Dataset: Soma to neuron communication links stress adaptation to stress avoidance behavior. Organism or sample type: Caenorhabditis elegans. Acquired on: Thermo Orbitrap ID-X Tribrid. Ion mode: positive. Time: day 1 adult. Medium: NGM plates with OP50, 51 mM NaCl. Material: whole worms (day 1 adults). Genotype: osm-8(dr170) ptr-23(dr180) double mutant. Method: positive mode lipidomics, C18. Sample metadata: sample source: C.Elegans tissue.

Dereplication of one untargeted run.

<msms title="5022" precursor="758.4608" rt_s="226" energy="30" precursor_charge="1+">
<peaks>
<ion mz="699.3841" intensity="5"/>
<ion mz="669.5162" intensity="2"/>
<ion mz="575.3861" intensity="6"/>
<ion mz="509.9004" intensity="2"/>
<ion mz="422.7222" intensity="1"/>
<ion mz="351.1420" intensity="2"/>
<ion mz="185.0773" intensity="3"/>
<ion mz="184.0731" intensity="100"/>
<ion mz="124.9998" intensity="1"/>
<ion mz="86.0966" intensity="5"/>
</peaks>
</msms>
Unassigned.

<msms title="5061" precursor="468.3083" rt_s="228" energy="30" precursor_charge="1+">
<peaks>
<ion mz="343.2243" intensity="25" assignment="C15H36O6P+"/>
<ion mz="327.2886" intensity="100" assignment="C20H39O3+"/>
<ion mz="283.1745" intensity="15"/>
<ion mz="237.1822" intensity="7"/>
<ion mz="226.0491" intensity="8"/>
<ion mz="133.0859" intensity="19" assignment="C6H13O3+"/>
<ion mz="123.1164" intensity="7" assignment="C9H15+"/>
<ion mz="98.1228" intensity="8"/>
<ion mz="89.0596" intensity="27" assignment="C4H9O2+"/>
<ion mz="88.1121" intensity="19" assignment="C5H14N+"/>
</peaks>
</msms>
Lipid: LPE 17:0 (C22H46NO7P, [M+H]+).

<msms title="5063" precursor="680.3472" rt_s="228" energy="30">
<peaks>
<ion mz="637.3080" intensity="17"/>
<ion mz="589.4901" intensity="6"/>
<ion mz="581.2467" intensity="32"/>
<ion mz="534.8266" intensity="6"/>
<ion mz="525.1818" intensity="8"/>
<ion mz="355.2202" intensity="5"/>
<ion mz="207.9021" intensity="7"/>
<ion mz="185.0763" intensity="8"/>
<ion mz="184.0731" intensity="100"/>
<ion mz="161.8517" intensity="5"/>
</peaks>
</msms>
Not annotated.

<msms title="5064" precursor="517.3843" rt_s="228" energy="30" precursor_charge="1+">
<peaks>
<ion mz="426.7982" intensity="9"/>
<ion mz="379.1754" intensity="9"/>
<ion mz="285.1831" intensity="10"/>
<ion mz="134.0129" intensity="9"/>
<ion mz="123.1170" intensity="15" assignment="C9H15+"/>
<ion mz="97.0661" intensity="9"/>
<ion mz="93.0250" intensity="10"/>
<ion mz="59.0602" intensity="100" assignment="C2H7N2+"/>
</peaks>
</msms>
The ion is C27H53N2O7+. This ion alone may not settle the call.

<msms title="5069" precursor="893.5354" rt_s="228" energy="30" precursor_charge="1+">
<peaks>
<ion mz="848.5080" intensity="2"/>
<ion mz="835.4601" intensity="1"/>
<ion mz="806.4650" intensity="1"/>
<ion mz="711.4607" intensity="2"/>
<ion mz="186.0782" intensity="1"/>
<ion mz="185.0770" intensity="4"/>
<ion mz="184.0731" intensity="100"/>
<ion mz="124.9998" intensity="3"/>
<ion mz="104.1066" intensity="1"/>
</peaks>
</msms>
Not annotated.

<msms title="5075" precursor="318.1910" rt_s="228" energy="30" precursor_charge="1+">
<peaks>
<ion mz="157.0860" intensity="38" assignment="C8H13O3+"/>
<ion mz="115.0756" intensity="36" assignment="C6H11O2+"/>
<ion mz="113.0599" intensity="78" assignment="C6H9O2+"/>
<ion mz="101.0601" intensity="47" assignment="C5H9O2+"/>
<ion mz="99.0439" intensity="100" assignment="C5H7O2+"/>
<ion mz="97.0648" intensity="53" assignment="C6H9O+"/>
<ion mz="75.0353" intensity="30"/>
<ion mz="59.0491" intensity="30" assignment="C3H7O+"/>
<ion mz="56.0807" intensity="32"/>
</peaks>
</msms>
Ion C15H28NO6+, likely [M+NH4]+ of C15H24O6; structure open.

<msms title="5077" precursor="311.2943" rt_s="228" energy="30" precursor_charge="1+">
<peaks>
<ion mz="284.7799" intensity="40"/>
<ion mz="137.1330" intensity="46" assignment="C10H17+"/>
<ion mz="123.1174" intensity="81" assignment="C9H15+"/>
<ion mz="109.1014" intensity="100" assignment="C8H13+"/>
<ion mz="97.1010" intensity="46" assignment="C7H13+"/>
<ion mz="95.0854" intensity="45" assignment="C7H11+"/>
<ion mz="83.0857" intensity="53" assignment="C6H11+"/>
<ion mz="69.0699" intensity="50" assignment="C5H9+"/>
</peaks>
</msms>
The ion is C20H39O2+.

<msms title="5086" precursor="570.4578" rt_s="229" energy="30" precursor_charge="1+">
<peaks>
<ion mz="371.2251" intensity="14"/>
<ion mz="216.1226" intensity="17" assignment="C10H18NO4+"/>
<ion mz="184.1330" intensity="10" assignment="C10H18NO2+"/>
<ion mz="177.1125" intensity="20" assignment="C8H17O4+"/>
<ion mz="133.0855" intensity="94" assignment="C6H13O3+"/>
<ion mz="125.9469" intensity="9"/>
<ion mz="123.1167" intensity="22" assignment="C9H15+"/>
<ion mz="109.1012" intensity="10" assignment="C8H13+"/>
<ion mz="89.0595" intensity="100" assignment="C4H9O2+"/>
</peaks>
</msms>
Ion C29H64NO9+, likely [M+NH4]+ of C29H60O9; structure open. Class: Organooxygen compounds.
Structure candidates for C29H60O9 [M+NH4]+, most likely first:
  CCCCCCCCCCCC(C)OCCOCCOCCOCCOCCOCCOCCOCCO (0.26)
  CCCCCCCCCCCCCOCCOCCOCCOCCOCCOCCOCCOCCO (0.14)
  CCCCCCCCCCC(CC)OCCOCCOCCOCCOCCOCCOCCOCCO (in silico) (0.04)
  CCCCCCC(CCCCCC)OCCOCCOCCOCCOCCOCCOCCOCCO (in silico) (0.03)
  not listed (0.53)

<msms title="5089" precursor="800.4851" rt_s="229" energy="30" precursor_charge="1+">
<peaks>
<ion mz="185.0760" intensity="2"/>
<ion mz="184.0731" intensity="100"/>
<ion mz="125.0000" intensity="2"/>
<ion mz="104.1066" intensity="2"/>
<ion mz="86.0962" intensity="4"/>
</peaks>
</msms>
Unknown.

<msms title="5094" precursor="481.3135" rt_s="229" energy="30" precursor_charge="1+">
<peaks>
<ion mz="481.3138" intensity="100" assignment="C25H46NaO7+ precursor"/>
<ion mz="421.2935" intensity="55" assignment="C25H41O5+ (loss of H5NaO2)"/>
<ion mz="365.2642" intensity="14"/>
<ion mz="60.0320" intensity="11"/>
<ion mz="59.0601" intensity="10"/>
</peaks>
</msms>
Ion C25H46NaO7+, likely [M+Na]+ of C25H46O7; structure open. This ion alone may not settle the call.

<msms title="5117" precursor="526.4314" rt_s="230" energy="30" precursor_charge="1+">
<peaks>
<ion mz="358.6959" intensity="10"/>
<ion mz="327.2018" intensity="25"/>
<ion mz="276.0021" intensity="9"/>
<ion mz="239.1487" intensity="9" assignment="C10H23O6+"/>
<ion mz="184.0743" intensity="18"/>
<ion mz="177.1123" intensity="36"/>
<ion mz="133.0858" intensity="100"/>
<ion mz="89.0595" intensity="99"/>
<ion mz="88.1116" intensity="15"/>
</peaks>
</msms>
Ion C27H60NO8+, likely [M+NH4]+ of C27H56O8; structure open. Class: Organooxygen compounds.
Structure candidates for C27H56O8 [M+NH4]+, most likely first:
  CCCCCCCCCCCCCOCCOCCOCCOCCOCCOCCOCCO (0.19)
  CCCCCCCCCCCC(C)OCCOCCOCCOCCOCCOCCOCCO (in silico) (0.10)
  not listed (0.71)

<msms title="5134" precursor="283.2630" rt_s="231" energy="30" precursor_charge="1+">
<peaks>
<ion mz="272.9497" intensity="63"/>
<ion mz="243.7702" intensity="69"/>
<ion mz="109.1007" intensity="89" assignment="C8H13+"/>
<ion mz="95.0854" intensity="100" assignment="C7H11+"/>
<ion mz="57.0699" intensity="92" assignment="C4H9+"/>
</peaks>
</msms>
The ion is C18H35O2+.

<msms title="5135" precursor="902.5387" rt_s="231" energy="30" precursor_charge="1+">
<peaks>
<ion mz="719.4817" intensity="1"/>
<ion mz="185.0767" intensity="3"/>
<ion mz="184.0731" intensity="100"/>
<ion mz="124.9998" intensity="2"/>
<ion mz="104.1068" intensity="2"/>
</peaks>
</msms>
Unassigned.

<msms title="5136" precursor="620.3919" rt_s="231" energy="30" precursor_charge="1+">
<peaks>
<ion mz="620.3978" intensity="6" assignment="C31H59NO9P+ precursor"/>
<ion mz="606.0645" intensity="2"/>
<ion mz="479.3718" intensity="6" assignment="C29H51O5+"/>
<ion mz="235.8213" intensity="2"/>
<ion mz="184.0731" intensity="100" assignment="C5H15NO4P+"/>
<ion mz="182.9623" intensity="2"/>
<ion mz="124.9997" intensity="2"/>
<ion mz="95.0856" intensity="2"/>
<ion mz="86.0966" intensity="2"/>
</peaks>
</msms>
The ion is C31H59NO9P+. Class: Glycerophospholipids.

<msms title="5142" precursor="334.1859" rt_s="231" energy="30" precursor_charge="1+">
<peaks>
<ion mz="218.7859" intensity="39"/>
<ion mz="169.0878" intensity="41" assignment="C12H11N+•"/>
<ion mz="131.0707" intensity="40" assignment="C6H11O3+"/>
<ion mz="123.0806" intensity="44" assignment="C8H11O+"/>
<ion mz="115.0754" intensity="48" assignment="C6H11O2+"/>
<ion mz="113.0596" intensity="72" assignment="C6H9O2+"/>
<ion mz="101.0599" intensity="77" assignment="C5H9O2+"/>
<ion mz="97.0649" intensity="100" assignment="C6H9O+"/>
<ion mz="82.9975" intensity="42" assignment="H3O5+"/>
<ion mz="69.0697" intensity="43" assignment="C5H9+"/>
</peaks>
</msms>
The ion is C15H28NO7+.

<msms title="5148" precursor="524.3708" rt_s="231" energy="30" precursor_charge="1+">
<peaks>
<ion mz="524.3713" intensity="4" assignment="C26H55NO7P+ precursor"/>
<ion mz="506.3665" intensity="3"/>
<ion mz="256.3195" intensity="2"/>
<ion mz="184.0731" intensity="100" assignment="C5H15NO4P+"/>
<ion mz="184.0522" intensity="4"/>
<ion mz="123.1165" intensity="2"/>
<ion mz="104.1071" intensity="5" assignment="C5H14NO+"/>
<ion mz="89.9866" intensity="2"/>
<ion mz="86.0967" intensity="3"/>
</peaks>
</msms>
Fragments are those of a lysophosphatidylcholine. Mass fits LPC 18:0, C26H54NO7P, as [M+H]+.

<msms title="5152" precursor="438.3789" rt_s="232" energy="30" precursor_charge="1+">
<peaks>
<ion mz="293.7427" intensity="23"/>
<ion mz="239.1480" intensity="95" assignment="C10H23O6+"/>
<ion mz="178.7929" intensity="22"/>
<ion mz="159.1995" intensity="20"/>
<ion mz="133.0858" intensity="100"/>
<ion mz="89.0595" intensity="76"/>
<ion mz="88.1118" intensity="45"/>
</peaks>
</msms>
The ion is C23H52NO6+. Class: Organooxygen compounds.

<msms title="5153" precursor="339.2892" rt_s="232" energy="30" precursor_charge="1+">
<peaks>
<ion mz="253.8778" intensity="50"/>
<ion mz="151.1478" intensity="63" assignment="C11H19+"/>
<ion mz="149.1327" intensity="52" assignment="C11H17+"/>
<ion mz="137.1322" intensity="62" assignment="C10H17+"/>
<ion mz="123.1162" intensity="86" assignment="C9H15+"/>
<ion mz="121.1009" intensity="62" assignment="C9H13+"/>
<ion mz="111.1163" intensity="79" assignment="C8H15+"/>
<ion mz="109.1012" intensity="100" assignment="C8H13+"/>
<ion mz="97.1011" intensity="90" assignment="C7H13+"/>
<ion mz="95.0852" intensity="70" assignment="C7H11+"/>
</peaks>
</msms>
The ion is C21H39O3+. May be an in-source fragment.

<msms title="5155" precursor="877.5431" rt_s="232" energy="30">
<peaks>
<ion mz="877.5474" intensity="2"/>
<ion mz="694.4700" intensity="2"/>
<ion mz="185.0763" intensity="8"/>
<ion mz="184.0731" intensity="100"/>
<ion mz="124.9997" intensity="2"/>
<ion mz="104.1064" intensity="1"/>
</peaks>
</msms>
Not annotated.

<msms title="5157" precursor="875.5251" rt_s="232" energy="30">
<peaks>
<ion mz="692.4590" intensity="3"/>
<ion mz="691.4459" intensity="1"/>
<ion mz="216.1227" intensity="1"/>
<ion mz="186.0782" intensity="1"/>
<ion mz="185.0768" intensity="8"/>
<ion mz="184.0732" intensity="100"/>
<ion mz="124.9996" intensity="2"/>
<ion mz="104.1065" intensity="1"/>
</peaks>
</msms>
Not annotated.

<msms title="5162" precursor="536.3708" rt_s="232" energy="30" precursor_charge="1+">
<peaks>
<ion mz="536.3704" intensity="27" assignment="C27H55NO7P+ precursor"/>
<ion mz="518.3596" intensity="11" assignment="C27H53NO6P+ (loss of H2O)"/>
<ion mz="353.3049" intensity="3"/>
<ion mz="202.1074" intensity="3"/>
<ion mz="184.0732" intensity="100" assignment="C5H15NO4P+"/>
<ion mz="123.1166" intensity="3"/>
<ion mz="104.1068" intensity="68" assignment="C5H14NO+"/>
<ion mz="102.0910" intensity="6" assignment="C5H12NO+"/>
<ion mz="86.0963" intensity="6" assignment="C5H12N+"/>
<ion mz="84.0806" intensity="3"/>
</peaks>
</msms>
Fragments are those of a lysophosphatidylcholine. Mass fits LPC 19:1, C27H54NO7P, as [M+H]+. The chain is known only by its carbons and double bonds.

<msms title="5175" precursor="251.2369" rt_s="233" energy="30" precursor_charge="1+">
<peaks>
<ion mz="251.2366" intensity="93" assignment="C17H31O+ precursor"/>
<ion mz="235.8050" intensity="73"/>
<ion mz="111.1168" intensity="100" assignment="C8H15+"/>
<ion mz="93.9365" intensity="67"/>
<ion mz="69.0698" intensity="56" assignment="C5H9+"/>
</peaks>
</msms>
The ion is C17H31O+.

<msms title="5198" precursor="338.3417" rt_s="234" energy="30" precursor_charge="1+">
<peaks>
<ion mz="338.3417" intensity="100" assignment="C22H44NO+ precursor"/>
<ion mz="321.3152" intensity="43" assignment="C22H41O+ (loss of NH3)"/>
<ion mz="303.3047" intensity="34" assignment="C22H39+ (loss of H2O + NH3)"/>
<ion mz="121.1014" intensity="30" assignment="C9H13+"/>
<ion mz="111.1171" intensity="31" assignment="C8H15+"/>
<ion mz="109.1010" intensity="34" assignment="C8H13+"/>
<ion mz="97.1013" intensity="60" assignment="C7H13+"/>
<ion mz="95.0852" intensity="25" assignment="C7H11+"/>
<ion mz="83.0854" intensity="56" assignment="C6H11+"/>
<ion mz="69.0698" intensity="38" assignment="C5H9+"/>
</peaks>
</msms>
The ion is C22H44NO+. Class: Fatty Acyls.

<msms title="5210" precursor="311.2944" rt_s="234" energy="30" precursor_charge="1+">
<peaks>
<ion mz="306.7969" intensity="48"/>
<ion mz="151.1483" intensity="54" assignment="C11H19+"/>
<ion mz="149.1319" intensity="57" assignment="C11H17+"/>
<ion mz="137.1327" intensity="60" assignment="C10H17+"/>
<ion mz="123.0804" intensity="60" assignment="C8H11O+"/>
<ion mz="111.1165" intensity="79" assignment="C8H15+"/>
<ion mz="109.1012" intensity="100" assignment="C8H13+"/>
<ion mz="95.0857" intensity="49" assignment="C7H11+"/>
<ion mz="83.0855" intensity="59" assignment="C6H11+"/>
<ion mz="69.0697" intensity="50" assignment="C5H9+"/>
</peaks>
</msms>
The ion is C20H39O2+.

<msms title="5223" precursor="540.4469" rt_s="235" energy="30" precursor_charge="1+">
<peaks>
<ion mz="401.4145" intensity="11"/>
<ion mz="388.0765" intensity="10"/>
<ion mz="327.2002" intensity="24" assignment="C14H31O8+"/>
<ion mz="177.1119" intensity="22"/>
<ion mz="133.0858" intensity="95"/>
<ion mz="102.0911" intensity="23"/>
<ion mz="89.0595" intensity="100"/>
</peaks>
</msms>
The ion is C28H62NO8+. Class: Organooxygen compounds.

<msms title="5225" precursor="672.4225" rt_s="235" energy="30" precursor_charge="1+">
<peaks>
<ion mz="489.3528" intensity="6" assignment="C28H50NaO5+"/>
<ion mz="459.2870" intensity="5" assignment="C24H44O6P+"/>
<ion mz="307.7823" intensity="5"/>
<ion mz="280.7363" intensity="5"/>
<ion mz="184.0730" intensity="100"/>
<ion mz="177.1120" intensity="6"/>
<ion mz="133.0860" intensity="16"/>
<ion mz="89.0598" intensity="15"/>
</peaks>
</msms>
The ion is C33H64NNaO9P+. Class: Glycerophospholipids. This ion alone may not settle the call.

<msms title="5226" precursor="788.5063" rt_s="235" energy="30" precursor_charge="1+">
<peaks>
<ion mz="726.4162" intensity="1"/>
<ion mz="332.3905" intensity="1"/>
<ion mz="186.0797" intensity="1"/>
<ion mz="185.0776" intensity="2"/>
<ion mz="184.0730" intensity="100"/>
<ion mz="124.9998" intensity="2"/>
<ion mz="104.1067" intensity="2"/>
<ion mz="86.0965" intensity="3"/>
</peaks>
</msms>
No confident match or formula.

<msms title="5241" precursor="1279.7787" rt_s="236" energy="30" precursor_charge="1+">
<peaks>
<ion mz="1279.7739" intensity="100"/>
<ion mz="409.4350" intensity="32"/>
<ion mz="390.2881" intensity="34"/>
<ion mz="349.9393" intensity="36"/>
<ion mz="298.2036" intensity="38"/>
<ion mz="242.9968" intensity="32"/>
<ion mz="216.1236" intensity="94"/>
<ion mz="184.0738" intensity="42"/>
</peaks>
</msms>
Unassigned.

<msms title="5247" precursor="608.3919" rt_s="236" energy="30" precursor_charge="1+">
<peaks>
<ion mz="608.3938" intensity="5" assignment="C30H59NO9P+ precursor"/>
<ion mz="520.1197" intensity="3"/>
<ion mz="467.3405" intensity="10"/>
<ion mz="184.0731" intensity="100" assignment="C5H15NO4P+"/>
<ion mz="113.0596" intensity="2"/>
<ion mz="81.0693" intensity="3"/>
</peaks>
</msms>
The ion is C30H59NO9P+. Class: Glycerophospholipids.

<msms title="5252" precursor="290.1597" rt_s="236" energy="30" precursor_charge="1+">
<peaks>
<ion mz="227.1284" intensity="29"/>
<ion mz="169.0859" intensity="100" assignment="C9H13O3+"/>
<ion mz="127.0755" intensity="43" assignment="C7H11O2+"/>
<ion mz="101.0597" intensity="27" assignment="C5H9O2+"/>
</peaks>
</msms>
The ion is C13H24NO6+.

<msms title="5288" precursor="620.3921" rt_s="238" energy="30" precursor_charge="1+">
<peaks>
<ion mz="479.3644" intensity="2"/>
<ion mz="400.6799" intensity="2"/>
<ion mz="375.4420" intensity="2"/>
<ion mz="184.0732" intensity="100" assignment="C5H15NO4P+"/>
<ion mz="86.0965" intensity="3"/>
<ion mz="65.9466" intensity="2"/>
</peaks>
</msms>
The ion is C31H59NO9P+. Class: Glycerophospholipids.

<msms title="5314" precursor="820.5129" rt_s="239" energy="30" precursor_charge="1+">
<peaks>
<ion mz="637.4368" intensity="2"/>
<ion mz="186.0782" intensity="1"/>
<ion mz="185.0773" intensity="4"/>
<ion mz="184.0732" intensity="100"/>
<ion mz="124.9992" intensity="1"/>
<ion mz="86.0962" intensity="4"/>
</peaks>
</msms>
Not annotated.

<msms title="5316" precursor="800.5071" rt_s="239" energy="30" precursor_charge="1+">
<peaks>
<ion mz="423.3185" intensity="1"/>
<ion mz="216.1240" intensity="1"/>
<ion mz="202.1082" intensity="3"/>
<ion mz="185.0767" intensity="2"/>
<ion mz="184.0732" intensity="100" assignment="C5H15NO4P+"/>
<ion mz="125.0002" intensity="1"/>
<ion mz="123.1171" intensity="2"/>
<ion mz="104.1065" intensity="1"/>
<ion mz="86.0964" intensity="3"/>
<ion mz="84.0807" intensity="2"/>
</peaks>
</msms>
The ion is C42H75NO11P+.

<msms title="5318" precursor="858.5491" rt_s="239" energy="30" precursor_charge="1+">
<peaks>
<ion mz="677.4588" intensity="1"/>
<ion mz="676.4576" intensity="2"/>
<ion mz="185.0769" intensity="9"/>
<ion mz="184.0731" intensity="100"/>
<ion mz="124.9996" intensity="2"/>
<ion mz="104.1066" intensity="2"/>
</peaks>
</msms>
Not annotated.

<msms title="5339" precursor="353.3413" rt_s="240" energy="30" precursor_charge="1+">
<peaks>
<ion mz="191.1790" intensity="30" assignment="C14H23+"/>
<ion mz="151.1489" intensity="60"/>
<ion mz="137.1326" intensity="40" assignment="C10H17+"/>
<ion mz="123.1172" intensity="76" assignment="C9H15+"/>
<ion mz="111.1169" intensity="57" assignment="C8H15+"/>
<ion mz="109.1006" intensity="100" assignment="C8H13+"/>
<ion mz="97.1011" intensity="87" assignment="C7H13+"/>
<ion mz="95.0856" intensity="45" assignment="C7H11+"/>
<ion mz="83.0855" intensity="80" assignment="C6H11+"/>
<ion mz="69.0700" intensity="86" assignment="C5H9+"/>
</peaks>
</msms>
Ion C23H45O2+, likely [M+H]+ of C23H44O2; structure open.

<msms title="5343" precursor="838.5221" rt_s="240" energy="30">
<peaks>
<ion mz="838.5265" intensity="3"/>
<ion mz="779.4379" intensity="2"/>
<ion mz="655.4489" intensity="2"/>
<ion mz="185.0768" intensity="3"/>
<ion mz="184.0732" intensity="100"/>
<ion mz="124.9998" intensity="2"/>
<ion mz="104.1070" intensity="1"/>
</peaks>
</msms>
Not annotated.

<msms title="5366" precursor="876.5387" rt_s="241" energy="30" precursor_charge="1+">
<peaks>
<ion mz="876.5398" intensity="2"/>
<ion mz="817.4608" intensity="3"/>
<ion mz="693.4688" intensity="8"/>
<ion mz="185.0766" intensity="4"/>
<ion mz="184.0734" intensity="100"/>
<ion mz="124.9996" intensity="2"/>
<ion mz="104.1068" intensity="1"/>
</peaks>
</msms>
Not annotated.

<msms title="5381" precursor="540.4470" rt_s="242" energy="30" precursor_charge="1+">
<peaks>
<ion mz="327.2018" intensity="22"/>
<ion mz="177.1127" intensity="27"/>
<ion mz="133.0857" intensity="100"/>
<ion mz="123.1168" intensity="21" assignment="C9H15+"/>
<ion mz="102.0915" intensity="12"/>
<ion mz="89.0594" intensity="95"/>
<ion mz="88.1122" intensity="22"/>
</peaks>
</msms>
The ion is C28H62NO8+. Class: Organooxygen compounds.
